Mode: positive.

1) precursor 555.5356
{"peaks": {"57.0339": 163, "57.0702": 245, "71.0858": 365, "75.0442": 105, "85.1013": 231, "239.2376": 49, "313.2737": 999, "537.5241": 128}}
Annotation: Ion formula C35H71O4+; adduct and structure open. Confidence 1.00.
Peak formulas, by exact mass: 57.0339 C3H5O+; 57.0702 C4H9+; 71.0858 C5H11+; 75.0442 C3H7O2+; 85.1013 C6H13+; 239.2376 C16H31O+; 313.2737 C19H37O3+; 537.5241 C35H69O3+ loss of H2O

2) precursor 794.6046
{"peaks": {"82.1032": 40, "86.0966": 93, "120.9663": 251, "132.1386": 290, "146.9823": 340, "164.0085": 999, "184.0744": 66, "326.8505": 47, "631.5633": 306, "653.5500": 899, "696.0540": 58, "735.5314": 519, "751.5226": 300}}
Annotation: Lipid PC O-36:2 (C44H86NO7P, [M+Na]+); chains and positions are not fixed. Another ion of the same compound would help confirm this. Confidence 0.91.
Peak formulas, by exact mass: 86.0966 C5H12N+; 132.1386 C7H18NO+; 146.9823 C2H5NaO4P+; 164.0085 C2H8NNaO4P+; 631.5633 C39H76NaO4+; 735.5314 C41H77NaO7P+ loss of C3H9N

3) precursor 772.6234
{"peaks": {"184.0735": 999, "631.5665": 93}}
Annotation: Lipid PC O-36:2 (C44H86NO7P, [M+H]+); chains and positions are not fixed. Confidence 0.99.
Peak formulas, by exact mass: 184.0735 C5H15NO4P+; 631.5665 C41H75O4+

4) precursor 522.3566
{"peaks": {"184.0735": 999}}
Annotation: Ion formula C26H53NO7P+; adduct and structure open. Confidence 1.00.
Peak formulas, by exact mass: 184.0735 C5H15NO4P+

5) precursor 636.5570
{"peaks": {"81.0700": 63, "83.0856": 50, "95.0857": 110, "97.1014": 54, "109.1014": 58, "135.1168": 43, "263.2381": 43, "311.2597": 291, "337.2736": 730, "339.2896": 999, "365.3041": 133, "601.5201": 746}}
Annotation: DG 18:1_18:2, C39H70O5, [M+NH4]+; diacylglycerol by its class-specific fragments.
Peak formulas, by exact mass: 81.0700 C6H9+; 83.0856 C6H11+; 95.0857 C7H11+; 97.1014 C7H13+; 109.1014 C8H13+; 135.1168 C10H15+; 263.2381 C18H31O+; 311.2597 C19H35O3+; 337.2736 C21H37O3+; 339.2896 C21H39O3+; 365.3041 C23H41O3+; 601.5201 C39H69O4+ loss of H2O + NH3

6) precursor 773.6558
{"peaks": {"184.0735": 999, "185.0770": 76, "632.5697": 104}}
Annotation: Lipid SM 39:1;O2 (C44H89N2O6P, [M+H]+); chains and positions are not fixed. Confidence 0.97.
Peak formulas, by exact mass: 184.0735 C5H15NO4P+

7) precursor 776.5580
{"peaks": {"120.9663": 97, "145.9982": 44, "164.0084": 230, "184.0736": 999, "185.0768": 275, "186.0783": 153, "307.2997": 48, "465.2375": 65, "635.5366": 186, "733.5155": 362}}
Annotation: Ion formula C43H80NNaO7P+; adduct and structure open. Another ion of the same compound would help confirm this. Confidence 0.97.
Peak formulas, by exact mass: 145.9982 C2H6NNaO3P+; 164.0084 C2H8NNaO4P+; 307.2997 C21H39O+; 465.2375 C23H39NaO6P+; 635.5366 C41H72NaO3+; 733.5155 C41H75NaO7P+ loss of C2H5N

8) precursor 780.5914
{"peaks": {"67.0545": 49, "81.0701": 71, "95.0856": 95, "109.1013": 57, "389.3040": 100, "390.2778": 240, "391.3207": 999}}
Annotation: Ion C45H83NO7P+, likely [M+H]+ of C45H82NO7P; structure open. Confidence 0.97.
Peak formulas, by exact mass: 67.0545 C5H7+; 81.0701 C6H9+; 95.0856 C7H11+; 109.1013 C8H13+; 389.3040 C25H41O3+; 391.3207 C25H43O3+

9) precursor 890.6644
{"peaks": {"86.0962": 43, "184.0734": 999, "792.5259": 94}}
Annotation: PC 44:6, C52H92NO8P, [M+H]+; phosphatidylcholine by its class-specific fragments.
Peak formulas, by exact mass: 86.0962 C5H12N+; 184.0734 C5H15NO4P+

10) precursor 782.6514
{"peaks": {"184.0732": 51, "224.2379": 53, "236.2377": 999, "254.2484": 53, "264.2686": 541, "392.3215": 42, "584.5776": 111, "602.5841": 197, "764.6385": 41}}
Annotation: hexosylceramide; HexCer 40:2;O2; C46H87NO8; [M+H]+.
Peak formulas, by exact mass: 224.2379 C15H30N+; 236.2377 C16H30N+; 254.2484 C16H32NO+; 264.2686 C18H34N+; 584.5776 C40H74NO+; 764.6385 C46H86NO7+ loss of H2O

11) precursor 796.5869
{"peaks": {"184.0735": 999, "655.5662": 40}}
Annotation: The ion is best explained as C45H83NO8P+.
Peak formulas, by exact mass: 184.0735 C5H15NO4P+; 655.5662 C43H75O4+

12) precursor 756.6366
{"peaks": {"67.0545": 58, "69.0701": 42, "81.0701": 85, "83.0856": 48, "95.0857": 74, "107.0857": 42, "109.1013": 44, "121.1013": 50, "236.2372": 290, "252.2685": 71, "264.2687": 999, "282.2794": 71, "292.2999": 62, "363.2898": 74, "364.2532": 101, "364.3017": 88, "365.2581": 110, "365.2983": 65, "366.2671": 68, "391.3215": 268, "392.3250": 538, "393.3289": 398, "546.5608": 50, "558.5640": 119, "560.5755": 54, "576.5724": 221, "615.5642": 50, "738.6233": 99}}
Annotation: Lipid: HexCer 18:1;O2/20:0 (C44H85NO8, [M+H]+).
Peak formulas, by exact mass: 67.0545 C5H7+; 69.0701 C5H9+; 81.0701 C6H9+; 83.0856 C6H11+; 95.0857 C7H11+; 107.0857 C8H11+; 109.1013 C8H13+; 121.1013 C9H13+; 236.2372 C16H30N+; 252.2685 C17H34N+; 264.2687 C18H34N+; 282.2794 C18H36NO+; 292.2999 C20H38N+; 363.2898 C23H39O3+; 364.3017 C26H38N+; 365.2581 C21H35NO4+•; 391.3215 C25H43O3+; 546.5608 C37H72NO+; 558.5640 C38H72NO+; 560.5755 C38H74NO+; 576.5724 C38H74NO2+; 738.6233 C44H84NO7+ loss of H2O

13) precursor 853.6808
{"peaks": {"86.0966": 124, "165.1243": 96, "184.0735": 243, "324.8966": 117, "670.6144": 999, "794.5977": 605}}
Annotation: Lipid SM 42:1;O3 (C47H95N2O7P, [M+Na]+); chains and positions are not fixed. Confidence 0.94.
Peak formulas, by exact mass: 86.0966 C5H12N+

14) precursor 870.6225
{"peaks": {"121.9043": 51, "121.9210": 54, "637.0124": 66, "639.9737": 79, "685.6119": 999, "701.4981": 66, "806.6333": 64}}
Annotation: [M+H]+ of PS 42:3, C48H88NO10P (rule-based lipid annotation).
Peak formulas, by exact mass: 685.6119 C45H81O4+

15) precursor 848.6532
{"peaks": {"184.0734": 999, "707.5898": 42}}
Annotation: Lipid: PC O-42:6 (C50H90NO7P, [M+H]+).
Peak formulas, by exact mass: 184.0734 C5H15NO4P+

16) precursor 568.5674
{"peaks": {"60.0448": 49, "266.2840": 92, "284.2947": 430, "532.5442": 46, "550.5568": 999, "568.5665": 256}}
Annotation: C36H73NO3, seen as [M+H]+: Cer 36:0;O2.
Peak formulas, by exact mass: 60.0448 C2H6NO+; 266.2840 C18H36N+; 284.2947 C18H38NO+; 532.5442 C36H70NO+ loss of 2 H2O; 550.5568 C36H72NO2+ loss of H2O; 568.5665 precursor

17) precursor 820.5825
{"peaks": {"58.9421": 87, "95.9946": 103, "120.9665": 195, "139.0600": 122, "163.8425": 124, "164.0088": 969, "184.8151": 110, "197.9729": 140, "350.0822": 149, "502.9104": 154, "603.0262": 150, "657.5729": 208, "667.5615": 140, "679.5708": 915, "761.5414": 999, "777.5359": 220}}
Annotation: phosphatidylethanolamine; PE 42:6; C47H82NO8P; [M+H]+.
Peak formulas, by exact mass: 139.0600 C4H11O5+

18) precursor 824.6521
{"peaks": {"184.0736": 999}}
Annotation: [M+H]+ of PC O-40:4, C48H90NO7P (rule-based lipid annotation).
Peak formulas, by exact mass: 184.0736 C5H15NO4P+

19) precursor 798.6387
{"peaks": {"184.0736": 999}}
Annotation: Ion C46H89NO7P+, likely [M+H]+ of C46H88NO7P; structure open. Class: Glycerophospholipids. Confidence 0.99.
Peak formulas, by exact mass: 184.0736 C5H15NO4P+

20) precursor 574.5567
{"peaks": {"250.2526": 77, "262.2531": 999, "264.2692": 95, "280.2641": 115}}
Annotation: Ion formula C38H72NO2+; adduct and structure open. Class: Fatty Acyls. Confidence 1.00.
Peak formulas, by exact mass: 250.2526 C17H32N+; 262.2531 C18H32N+; 264.2692 C18H34N+; 280.2641 C18H34NO+

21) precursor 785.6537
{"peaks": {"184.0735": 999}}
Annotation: Lipid SM 40:2;O2 (C45H89N2O6P, [M+H]+); chains and positions are not fixed. Confidence 0.91.
Peak formulas, by exact mass: 184.0735 C5H15NO4P+

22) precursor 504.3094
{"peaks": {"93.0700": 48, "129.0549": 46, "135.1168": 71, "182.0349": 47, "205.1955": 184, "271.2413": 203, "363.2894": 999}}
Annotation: Lipid: LPE 20:3 (C25H46NO7P, [M+H]+).
Peak formulas, by exact mass: 93.0700 C7H9+; 129.0549 C6H9O3+; 135.1168 C10H15+; 205.1955 C15H25+; 271.2413 C20H31+; 363.2894 C23H39O3+

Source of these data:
Species: Homo sapiens
Acquired on: Thermo Q Exactive Orbitrap
Preparation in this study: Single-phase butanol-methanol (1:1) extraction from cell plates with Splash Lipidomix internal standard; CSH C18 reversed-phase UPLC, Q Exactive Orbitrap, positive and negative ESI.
Extract: butanol-methanol (1:1)
Material: LNCaP AI cells
Strain: LNCaP AI
Method: positive polarity, reversed-phase C18
Run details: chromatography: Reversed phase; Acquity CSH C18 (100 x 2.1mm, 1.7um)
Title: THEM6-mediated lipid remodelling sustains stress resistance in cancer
